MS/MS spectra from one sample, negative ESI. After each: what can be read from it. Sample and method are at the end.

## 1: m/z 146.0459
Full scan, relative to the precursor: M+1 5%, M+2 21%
61.988 999
102.056 171 C4H8NO2- loss of CO2
116.921 46
123.946 36
128.036 67 C5H6NO3- loss of H2O
146.046 34 precursor
Call: The ion is C5H8NO4-. RT = 8.7 min CE 57.

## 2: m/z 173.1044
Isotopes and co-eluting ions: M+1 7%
131.083 999 C5H11N2O2- loss of CH2N2
156.078 26
173.105 79 precursor
Call: The ion is C6H13N4O2-. RT = 9.4 min CE 57.

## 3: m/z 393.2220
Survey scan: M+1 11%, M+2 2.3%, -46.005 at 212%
83.978 39
91.970 31
120.029 28
131.083 582 C5H11N2O2-
156.078 51 C6H10N3O2-
173.104 999 C6H13N4O2-
222.741 49
Call: The ion is C13H29N8O6-. Another ion of the same compound would help confirm this. RT = 9.4 min CE 57.

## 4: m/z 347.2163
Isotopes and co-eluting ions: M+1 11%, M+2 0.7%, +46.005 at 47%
131.083 624 C5H11N2O2-
156.078 28
173.104 999 C6H13N4O2-
Call: The ion is C12H27N8O4-. RT = 9.4 min CE 57.

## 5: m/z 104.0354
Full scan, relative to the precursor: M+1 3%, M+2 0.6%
72.009 778 C2H2NO2- loss of CH4O
74.025 999 C2H4NO2- loss of CH2O
104.035 450 precursor
Call: C3H6NO3-; most likely C3H7NO3 as [M-H]-. No structure assigned. RT = 8.6 min CE 57.
Chance of each structure for C3H7NO3 [M-H]-: 0.48 SERINE, NC(CO)C(=O)O; 0.09 2,3-dihydroxypropanamide, NC(=O)C(O)CO; 0.43 something else

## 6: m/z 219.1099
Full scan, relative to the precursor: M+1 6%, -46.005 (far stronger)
63.037 280
131.083 759 C5H11N2O2- loss of C2H4N2O2
131.907 309
173.104 999 C6H13N4O2- loss of CH2O2
Call: The ion is C7H15N4O4-. RT = 9.4 min CE 57.

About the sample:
Organism listed for the study: Eggerthella lenta
Acquired on: Thermo Q Exactive HF hybrid Orbitrap
This injection: time: 56; material: Bacterial culture supernatant; arg group: R; sample: R_c_TP4i_2; strain: c; chromatography: HILIC; ACQUITY UPLC BEH Amide (150 x 2.1mm,1.7um)
Data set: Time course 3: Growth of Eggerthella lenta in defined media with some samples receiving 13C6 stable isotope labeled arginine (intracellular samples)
